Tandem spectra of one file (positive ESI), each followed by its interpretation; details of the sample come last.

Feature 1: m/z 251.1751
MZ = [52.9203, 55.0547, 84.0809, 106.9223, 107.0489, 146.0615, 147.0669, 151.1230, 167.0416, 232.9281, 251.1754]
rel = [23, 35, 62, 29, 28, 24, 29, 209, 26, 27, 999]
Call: Ion formula C14H23N2O2+; adduct and structure open. (p = 0.99). Retention time: 2.0 min.
Fragment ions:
- 55.0547 C4H7+ loss of C10H16N2O2
- 84.0809 C5H10N+ loss of C9H13NO2
- 107.0489 C7H7O+ loss of C7H16N2O
- 147.0669 C9H9NO+•
- 151.1230 C9H15N2+ loss of C5H8O2
- 251.1754 C14H23N2O2+ (precursor)

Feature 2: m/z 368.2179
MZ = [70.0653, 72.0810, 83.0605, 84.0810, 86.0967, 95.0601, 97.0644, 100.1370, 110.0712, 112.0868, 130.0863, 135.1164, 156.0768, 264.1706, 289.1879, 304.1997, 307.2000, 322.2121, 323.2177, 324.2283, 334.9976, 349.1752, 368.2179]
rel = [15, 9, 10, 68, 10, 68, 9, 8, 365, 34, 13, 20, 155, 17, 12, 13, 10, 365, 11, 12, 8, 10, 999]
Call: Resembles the [M+H]+ spectrum of a known compound (CCCCCCCC(C)NC(Cc1cnc[nH]1)C(=O)O, m/z 282.2176); the precursor differs by +C3H2O3. Formula C18H29N3O5, [M+H]+. The scaffold is a hypothesis. Retention time: 2.4 min.
Fragment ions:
- 83.0605 C4H7N2+
- 95.0601 C5H7N2+
- 110.0712 C5H8N3+
- 112.0868 C5H10N3+
- 156.0768 C6H10N3O2+
- 322.2121 C17H28N3O3+ loss of CH2O2
- 324.2283 C17H30N3O3+ loss of CO2
- 368.2179 C18H30N3O5+ (precursor)

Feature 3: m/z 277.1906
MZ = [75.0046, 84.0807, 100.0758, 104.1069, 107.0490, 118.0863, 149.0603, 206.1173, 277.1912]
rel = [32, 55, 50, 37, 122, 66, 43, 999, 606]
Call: C16H25N2O2+; most likely C16H24N2O2 as [M+H]+. No structure assigned. (p = 0.91). Retention time: 1.0 min.
Ranked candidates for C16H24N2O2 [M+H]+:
- O=C(CCc1ccc(O)cc1)NCCCN1CCCC1 (in silico): 0.21
- something else: 0.79
Fragment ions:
- 84.0807 C5H10N+ loss of C11H15NO2
- 100.0758 C5H10NO+ loss of C11H15NO
- 107.0490 C7H7O+ loss of C9H18N2O
- 118.0863 C5H12NO2+ loss of C11H13N
- 149.0603 C9H9O2+ loss of C7H16N2
- 206.1173 C12H16NO2+ loss of C4H9N
- 277.1912 C16H25N2O2+ (precursor)

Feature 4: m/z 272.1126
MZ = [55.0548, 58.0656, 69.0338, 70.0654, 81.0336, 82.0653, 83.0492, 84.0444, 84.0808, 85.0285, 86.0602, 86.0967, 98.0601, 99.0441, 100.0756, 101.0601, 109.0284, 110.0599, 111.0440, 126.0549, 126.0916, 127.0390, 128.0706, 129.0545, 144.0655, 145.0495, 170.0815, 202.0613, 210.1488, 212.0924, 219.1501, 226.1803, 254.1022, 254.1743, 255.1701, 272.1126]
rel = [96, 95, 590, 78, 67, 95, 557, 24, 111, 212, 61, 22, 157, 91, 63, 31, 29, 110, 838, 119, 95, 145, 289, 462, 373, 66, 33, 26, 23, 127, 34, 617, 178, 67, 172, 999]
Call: Ion formula C12H18NO6+; adduct and structure open. (p = 0.98). Retention time: 2.5 min.
Fragment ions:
- 55.0548 C4H7+
- 58.0656 C3H8N+
- 69.0338 C4H5O+
- 70.0654 C4H8N+
- 81.0336 C5H5O+ loss of C7H13NO5
- 82.0653 C5H8N+ loss of C7H10O6
- 83.0492 C5H7O+ loss of C7H11NO5
- 84.0808 C5H10N+ loss of C7H8O6
- 85.0285 C4H5O2+ loss of C8H13NO4
- 86.0602 C4H8NO+ loss of C8H10O5
- 98.0601 C5H8NO+ loss of C7H10O5
- 99.0441 C5H7O2+ loss of C7H11NO4
- 100.0756 C5H10NO+ loss of C7H8O5
- 110.0599 C6H8NO+ loss of C6H10O5
- 111.0440 C6H7O2+ loss of C6H11NO4
- 126.0549 C6H8NO2+ loss of C6H10O4
- 126.0916 C7H12NO+ loss of C5H6O5
- 127.0390 C6H7O3+ loss of C6H11NO3
- 128.0706 C6H10NO2+ loss of C6H8O4
- 129.0545 C6H9O3+ loss of C6H9NO3
- 144.0655 C6H10NO3+ loss of C6H8O3
- 145.0495 C6H9O4+ loss of C6H9NO2
- 212.0924 C10H14NO4+ loss of C2H4O2
- 254.1022 C12H16NO5+ loss of H2O
- 272.1126 C12H18NO6+ (precursor)

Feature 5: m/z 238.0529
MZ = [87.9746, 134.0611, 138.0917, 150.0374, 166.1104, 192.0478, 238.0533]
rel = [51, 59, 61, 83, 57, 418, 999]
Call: C11H12NO3S+; most likely C11H11NO3S as [M+H]+. No structure assigned. (p = 0.78). Retention time: 1.8 min.
Ranked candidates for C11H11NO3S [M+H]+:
- O=C(O)C1CSC(Cc2ccccc2O)=N1: 0.10
- 3-(1,3-benzothiazol-2-yl)-2-methoxypropanoic acid, COC(Cc1nc2ccccc2s1)C(=O)O: 0.06
- something else: 0.84
Fragment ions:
- 138.0917 C8H12NO+ loss of C3O2S
- 150.0374 C8H8NS+ loss of C3H4O3
- 192.0478 C10H10NOS+ loss of CH2O2
- 238.0533 C11H12NO3S+ (precursor)

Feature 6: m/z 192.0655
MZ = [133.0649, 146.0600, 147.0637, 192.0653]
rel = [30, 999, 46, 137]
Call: C10H10NO3+; most likely C10H9NO3 as [M+H]+. No structure assigned. (p = 0.99). Retention time: 2.1 min.
Ranked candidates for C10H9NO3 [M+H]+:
- (2-oxo-2,3-dihydro-1H-indol-3-yl)acetic acid, O=C(O)CC1C(O)=Nc2ccccc21: 0.22
- 3-oxo-2,4-dihydro-1H-quinoline-2-carboxylic acid, O=C(O)C1Nc2ccccc2CC1=O: 0.06
- 2-oxo-1,2,3,4-tetrahydroquinoline-4-carboxylic acid, O=C(O)C1CC(O)=Nc2ccccc21: 0.03
- 5-hydroxyindole-3-acetic acid, O=C(O)Cc1c[nH]c2ccc(O)cc12: 0.03
- something else: 0.66
Fragment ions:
- 146.0600 C9H8NO+ loss of CH2O2
- 192.0653 C10H10NO3+ (precursor)

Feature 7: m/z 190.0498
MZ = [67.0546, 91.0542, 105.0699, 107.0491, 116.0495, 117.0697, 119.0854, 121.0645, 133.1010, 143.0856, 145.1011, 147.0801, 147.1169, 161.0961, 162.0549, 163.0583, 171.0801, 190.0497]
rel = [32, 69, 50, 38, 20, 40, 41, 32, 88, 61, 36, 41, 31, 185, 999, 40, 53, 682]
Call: C10H8NO3+; most likely C10H7NO3 as [M+H]+. No structure assigned. (p = 0.96). Retention time: 3.1 min.
Ranked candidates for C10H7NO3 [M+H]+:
- Kynurenic acid, O=C(O)c1cc(=O)c2ccccc2[nH]1: 0.10
- 8-hydroxy-2-quinolinecarboxylic acid, O=C(O)c1ccc2cccc(O)c2n1: 0.09
- 8-hydroxy-2-methylquinoline-5,6-dione, Cc1ccc2c(n1)C(O)=CC(=O)C2=O: 0.06
- something else: 0.75
Fragment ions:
- 91.0542 C7H7+ loss of C3HNO3
- 162.0549 C9H8NO2+ loss of CO
- 190.0497 C10H8NO3+ (precursor)

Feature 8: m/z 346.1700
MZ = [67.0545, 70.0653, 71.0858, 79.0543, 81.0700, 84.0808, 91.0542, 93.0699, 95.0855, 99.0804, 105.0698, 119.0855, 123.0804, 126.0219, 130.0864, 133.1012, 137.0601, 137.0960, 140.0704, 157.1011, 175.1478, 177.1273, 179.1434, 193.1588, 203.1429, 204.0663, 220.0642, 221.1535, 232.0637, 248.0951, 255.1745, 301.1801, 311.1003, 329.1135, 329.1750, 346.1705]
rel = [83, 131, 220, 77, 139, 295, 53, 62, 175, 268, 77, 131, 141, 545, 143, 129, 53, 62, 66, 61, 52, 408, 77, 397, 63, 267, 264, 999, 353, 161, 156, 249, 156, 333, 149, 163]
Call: Ion formula C16H28NO5S+; adduct and structure open. (p = 0.99). Retention time: 3.1 min.
Fragment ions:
- 67.0545 C5H7+
- 70.0653 C4H8N+
- 71.0858 C5H11+
- 79.0543 C6H7+
- 81.0700 C6H9+
- 84.0808 C5H10N+
- 91.0542 C7H7+
- 93.0699 C7H9+
- 95.0855 C7H11+
- 99.0804 C6H11O+
- 105.0698 C8H9+
- 119.0855 C9H11+
- 123.0804 C8H11O+
- 126.0219 C2H8NO3S+
- 130.0864 C6H12NO2+
- 133.1012 C10H13+
- 137.0601 C8H9O2+
- 137.0960 C9H13O+
- 140.0704 C7H10NO2+
- 157.1011 C12H13+ loss of C4H15NO5S
- 175.1478 C13H19+ loss of C3H9NO5S
- 177.1273 C12H17O+ loss of C4H11NO4S
- 179.1434 C12H19O+ loss of C4H9NO4S
- 193.1588 C13H21O+ loss of C3H7NO4S
- 203.1429 C14H19O+ loss of C2H9NO4S
- 220.0642 C8H14NO4S+ loss of C8H14O
- 221.1535 C14H21O2+ loss of C2H7NO3S
- 232.0637 C9H14NO4S+ loss of C7H14O
- 248.0951 C10H18NO4S+ loss of C6H10O
- 346.1705 C16H28NO5S+ (precursor)

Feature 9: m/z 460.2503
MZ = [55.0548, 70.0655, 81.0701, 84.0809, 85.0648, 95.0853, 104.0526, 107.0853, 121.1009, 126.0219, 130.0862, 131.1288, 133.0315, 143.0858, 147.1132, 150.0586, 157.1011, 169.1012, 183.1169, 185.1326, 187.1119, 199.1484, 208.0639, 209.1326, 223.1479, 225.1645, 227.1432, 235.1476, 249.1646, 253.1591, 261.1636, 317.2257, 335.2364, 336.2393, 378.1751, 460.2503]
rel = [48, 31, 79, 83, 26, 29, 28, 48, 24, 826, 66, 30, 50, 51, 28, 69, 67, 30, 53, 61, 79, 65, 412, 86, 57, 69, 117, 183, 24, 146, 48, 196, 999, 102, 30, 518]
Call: Tentative composition C26H38NO4S+. (p = 0.53). Retention time: 3.5 min.
Fragment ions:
- 55.0548 C4H7+
- 81.0701 C6H9+
- 84.0809 C5H10N+
- 107.0853 C8H11+
- 126.0219 C2H8NO3S+
- 130.0862 C6H12NO2+
- 133.0315 C5H9O2S+
- 143.0858 C11H11+
- 150.0586 C5H12NO2S+
- 157.1011 C12H13+
- 183.1169 C14H15+
- 185.1326 C14H17+
- 187.1119 C13H15O+
- 199.1484 C15H19+
- 208.0639 C7H14NO4S+
- 209.1326 C16H17+
- 223.1479 C17H19+
- 225.1645 C17H21+
- 227.1432 C16H19O+
- 235.1476 C18H19+
- 253.1591 C18H21O+
- 261.1636 C20H21+ loss of C6H17NO4S
- 317.2257 C24H29+ loss of C2H9NO4S
- 335.2364 C24H31O+ loss of C2H7NO3S
- 460.2503 C26H38NO4S+ (precursor)

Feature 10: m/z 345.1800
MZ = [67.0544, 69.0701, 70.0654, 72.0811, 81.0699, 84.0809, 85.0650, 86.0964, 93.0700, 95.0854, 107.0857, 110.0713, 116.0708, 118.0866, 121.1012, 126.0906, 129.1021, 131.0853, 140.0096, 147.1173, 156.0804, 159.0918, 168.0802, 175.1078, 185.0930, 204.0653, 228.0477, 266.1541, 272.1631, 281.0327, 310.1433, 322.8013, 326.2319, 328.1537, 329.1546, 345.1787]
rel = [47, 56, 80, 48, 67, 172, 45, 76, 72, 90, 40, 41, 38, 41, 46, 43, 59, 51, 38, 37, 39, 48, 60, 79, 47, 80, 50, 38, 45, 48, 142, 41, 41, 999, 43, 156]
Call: Ion formula C19H25N2O4+; adduct and structure open. (p = 0.94). Retention time: 3.3 min.
Fragment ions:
- 67.0544 C5H7+
- 69.0701 C5H9+
- 70.0654 C4H8N+
- 72.0811 C4H10N+
- 81.0699 C6H9+
- 84.0809 C5H10N+
- 85.0650 C5H9O+
- 86.0964 C5H12N+
- 93.0700 C7H9+
- 95.0854 C7H11+
- 118.0866 C5H12NO2+
- 121.1012 C9H13+
- 126.0906 C7H12NO+
- 129.1021 C6H13N2O+
- 131.0853 C10H11+
- 159.0918 C10H11N2+ loss of C9H14O4
- 168.0802 C12H10N+ loss of C7H15NO4
- 175.1078 C7H15N2O3+ loss of C12H10O
- 204.0653 C11H10NO3+ loss of C8H15NO
- 310.1433 C19H20NO3+ loss of H2O + NH3
- 328.1537 C19H22NO4+ loss of NH3
- 345.1787 C19H25N2O4+ (precursor)

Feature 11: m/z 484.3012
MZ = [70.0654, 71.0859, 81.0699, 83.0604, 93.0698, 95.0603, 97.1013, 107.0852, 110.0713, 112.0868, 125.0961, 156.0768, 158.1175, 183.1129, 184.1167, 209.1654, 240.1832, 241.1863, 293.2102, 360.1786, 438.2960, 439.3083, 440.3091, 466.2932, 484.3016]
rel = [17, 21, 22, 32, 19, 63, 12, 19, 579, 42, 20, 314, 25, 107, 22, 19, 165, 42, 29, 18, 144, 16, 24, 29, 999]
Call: C24H42N3O7+; most likely C24H41N3O7 as [M+H]+. No structure assigned. Class: Carboxylic acids and derivatives. (p = 0.77). Retention time: 3.4 min.
Ranked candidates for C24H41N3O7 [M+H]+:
- CC(CCCCCCCCCC(=O)NC(Cc1cnc[nH]1)C(=O)O)OC1OC(C)C(O)CC1O (in silico): 0.11
- something else: 0.89
Fragment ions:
- 83.0604 C4H7N2+
- 95.0603 C5H7N2+
- 110.0713 C5H8N3+
- 112.0868 C5H10N3+
- 156.0768 C6H10N3O2+
- 158.1175 C8H16NO2+
- 183.1129 C9H15N2O2+
- 293.2102 C18H29O3+ loss of C6H13N3O4
- 438.2960 C23H40N3O5+ loss of CH2O2
- 466.2932 C24H40N3O6+ loss of H2O
- 484.3016 C24H42N3O7+ (precursor)

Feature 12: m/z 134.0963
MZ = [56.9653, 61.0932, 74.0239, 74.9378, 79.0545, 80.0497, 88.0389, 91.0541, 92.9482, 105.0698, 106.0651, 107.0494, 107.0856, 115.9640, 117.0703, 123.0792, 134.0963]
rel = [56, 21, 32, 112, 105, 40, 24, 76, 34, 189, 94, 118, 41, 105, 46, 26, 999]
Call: Ion formula C9H12N+; adduct and structure open. Possibly formed in the source. (p = 1.00). Retention time: 1.9 min.
Fragment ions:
- 79.0545 C6H7+ loss of C3H5N
- 80.0497 C5H6N+ loss of C4H6
- 91.0541 C7H7+ loss of C2H5N
- 105.0698 C8H9+ loss of CH3N
- 106.0651 C7H8N+ loss of C2H4
- 107.0856 C8H11+ loss of HCN
- 117.0703 C9H9+ loss of NH3
- 134.0963 C9H12N+ (precursor)

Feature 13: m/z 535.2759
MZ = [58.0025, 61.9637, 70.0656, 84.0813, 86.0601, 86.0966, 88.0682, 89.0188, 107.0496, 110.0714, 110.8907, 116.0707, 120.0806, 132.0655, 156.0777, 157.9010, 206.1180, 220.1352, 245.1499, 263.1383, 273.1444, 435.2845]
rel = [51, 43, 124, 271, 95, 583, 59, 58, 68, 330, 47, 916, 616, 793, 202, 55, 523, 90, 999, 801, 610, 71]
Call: C26H39N4O8+; most likely C26H38N4O8 as [M+H]+. No structure assigned. (p = 0.91). Retention time: 3.1 min.
Fragment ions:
- 70.0656 C4H8N+
- 84.0813 C5H10N+
- 86.0601 C4H8NO+
- 86.0966 C5H12N+
- 107.0496 C7H7O+
- 110.0714 C5H8N3+
- 116.0707 C5H10NO2+
- 120.0806 C8H10N+
- 132.0655 C5H10NO3+
- 206.1180 C12H16NO2+
- 245.1499 C11H21N2O4+
- 263.1383 C14H19N2O3+
- 273.1444 C12H21N2O5+
- 435.2845 C24H39N2O5+ loss of C2N2O3

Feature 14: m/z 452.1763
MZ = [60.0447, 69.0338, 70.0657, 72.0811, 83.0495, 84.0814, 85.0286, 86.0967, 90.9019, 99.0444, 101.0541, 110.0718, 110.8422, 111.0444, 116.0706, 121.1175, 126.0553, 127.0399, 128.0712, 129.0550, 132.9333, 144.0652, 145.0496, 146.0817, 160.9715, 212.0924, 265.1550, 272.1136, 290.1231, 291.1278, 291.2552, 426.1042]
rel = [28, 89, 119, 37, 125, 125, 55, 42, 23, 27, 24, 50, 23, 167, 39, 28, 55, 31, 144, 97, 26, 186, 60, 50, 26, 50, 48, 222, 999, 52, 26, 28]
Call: Ion formula C18H30NO12+; adduct and structure open. (p = 0.94). Retention time: 2.5 min.
Fragment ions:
- 69.0338 C4H5O+
- 70.0657 C4H8N+
- 83.0495 C5H7O+
- 84.0814 C5H10N+
- 85.0286 C4H5O2+
- 86.0967 C5H12N+
- 111.0444 C6H7O2+
- 126.0553 C6H8NO2+
- 128.0712 C6H10NO2+
- 129.0550 C6H9O3+
- 144.0652 C6H10NO3+
- 145.0496 C6H9O4+
- 146.0817 C6H12NO3+
- 212.0924 C10H14NO4+
- 272.1136 C12H18NO6+ loss of C6H12O6
- 290.1231 C12H20NO7+ loss of C6H10O5

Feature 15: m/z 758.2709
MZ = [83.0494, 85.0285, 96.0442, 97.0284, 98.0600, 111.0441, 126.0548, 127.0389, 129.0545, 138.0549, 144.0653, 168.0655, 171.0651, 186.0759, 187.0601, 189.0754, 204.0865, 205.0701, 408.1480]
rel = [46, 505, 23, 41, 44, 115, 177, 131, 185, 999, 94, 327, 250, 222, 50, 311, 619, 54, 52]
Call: Ion formula C30H48NO21+; adduct and structure open. Class: Organooxygen compounds. (p = 0.96). Retention time: 2.4 min.
Fragment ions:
- 83.0494 C5H7O+
- 85.0285 C4H5O2+
- 97.0284 C5H5O2+
- 98.0600 C5H8NO+
- 111.0441 C6H7O2+
- 126.0548 C6H8NO2+
- 127.0389 C6H7O3+
- 129.0545 C6H9O3+
- 138.0549 C7H8NO2+
- 144.0653 C6H10NO3+
- 168.0655 C8H10NO3+
- 171.0651 C8H11O4+
- 186.0759 C8H12NO4+
- 187.0601 C8H11O5+
- 189.0754 C8H13O5+
- 204.0865 C8H14NO5+
- 205.0701 C8H13O6+

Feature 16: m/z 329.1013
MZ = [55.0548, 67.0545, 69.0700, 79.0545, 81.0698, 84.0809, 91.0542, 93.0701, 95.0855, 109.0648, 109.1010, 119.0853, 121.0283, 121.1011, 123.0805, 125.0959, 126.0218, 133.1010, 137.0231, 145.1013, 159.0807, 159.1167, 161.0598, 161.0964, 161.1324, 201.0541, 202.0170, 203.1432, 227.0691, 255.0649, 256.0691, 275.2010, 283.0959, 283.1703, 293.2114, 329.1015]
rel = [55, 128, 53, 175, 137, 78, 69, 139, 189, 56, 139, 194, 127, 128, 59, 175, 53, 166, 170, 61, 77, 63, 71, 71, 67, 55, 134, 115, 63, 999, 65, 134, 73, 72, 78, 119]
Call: Tentative composition C18H17O6+. (p = 0.78). Retention time: 3.6 min.
Fragment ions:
- 55.0548 C4H7+
- 67.0545 C5H7+
- 69.0700 C5H9+
- 79.0545 C6H7+
- 81.0698 C6H9+
- 91.0542 C7H7+
- 93.0701 C7H9+
- 95.0855 C7H11+
- 109.0648 C7H9O+
- 119.0853 C9H11+
- 121.0283 C7H5O2+
- 123.0805 C8H11O+
- 133.1010 C10H13+ loss of C8H4O6
- 137.0231 C7H5O3+ loss of C11H12O3
- 145.1013 C11H13+ loss of C7H4O6
- 159.0807 C11H11O+ loss of C7H6O5
- 161.0598 C10H9O2+ loss of C8H8O4
- 161.0964 C11H13O+ loss of C7H4O5
- 201.0541 C12H9O3+ loss of C6H8O3
- 255.0649 C15H11O4+ loss of C3H6O2
- 283.0959 C17H15O4+ loss of CH2O2
- 329.1015 C18H17O6+ (precursor)

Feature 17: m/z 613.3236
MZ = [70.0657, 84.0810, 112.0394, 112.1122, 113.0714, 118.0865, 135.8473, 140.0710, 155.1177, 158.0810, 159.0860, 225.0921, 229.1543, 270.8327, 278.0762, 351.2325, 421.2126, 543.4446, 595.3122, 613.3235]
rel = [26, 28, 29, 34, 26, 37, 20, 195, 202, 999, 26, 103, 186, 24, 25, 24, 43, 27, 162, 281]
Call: Formula only (level 4): C38H42F2N2O3, [M+H]+. Retention time: 2.5 min.
Fragment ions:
- 155.1177 C8H15N2O+
- 158.0810 C7H12NO3+
- 225.0921 C12H14FO3+
- 229.1543 C11H21N2O3+
- 595.3122 C38H41F2N2O2+ loss of H2O
- 613.3235 C38H43F2N2O3+ (precursor)

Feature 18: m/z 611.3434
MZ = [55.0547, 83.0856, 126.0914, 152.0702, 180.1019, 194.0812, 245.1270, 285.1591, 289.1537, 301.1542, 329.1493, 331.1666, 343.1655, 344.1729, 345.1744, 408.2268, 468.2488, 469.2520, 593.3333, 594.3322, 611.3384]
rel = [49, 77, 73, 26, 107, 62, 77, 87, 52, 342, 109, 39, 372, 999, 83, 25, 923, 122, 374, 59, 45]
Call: C33H47N4O7+; most likely C33H46N4O7 as [M+H]+. No structure assigned. Class: Tetrapyrroles and derivatives. (p = 0.97). Retention time: 3.7 min.
Fragment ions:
- 55.0547 C4H7+
- 83.0856 C6H11+
- 126.0914 C7H12NO+
- 180.1019 C10H14NO2+
- 194.0812 C10H12NO3+
- 285.1591 C17H21N2O2+
- 289.1537 C16H21N2O3+
- 301.1542 C17H21N2O3+
- 329.1493 C18H21N2O4+
- 343.1655 C19H23N2O4+
- 344.1729 C19H24N2O4+•
- 468.2488 C26H34N3O5+ loss of C7H13NO2
- 593.3333 C33H45N4O6+ loss of H2O
- 611.3384 C33H47N4O7+ (precursor)

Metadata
Sample origin: Mus musculus
Instrument: Q Exactive
Material: stool
Latitude and longitude as deposited: 42.06 N, 87.67 W
Treatment: MV
Extract: methanol-water (1:1)
Method: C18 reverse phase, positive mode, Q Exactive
Sleep: sleep deprivation
Strain: C57BL/6N
Time: surgery
Title: ONR Primary - Stool
Keywords: sleep, GNPS, ONR, Stool, Metabolomics
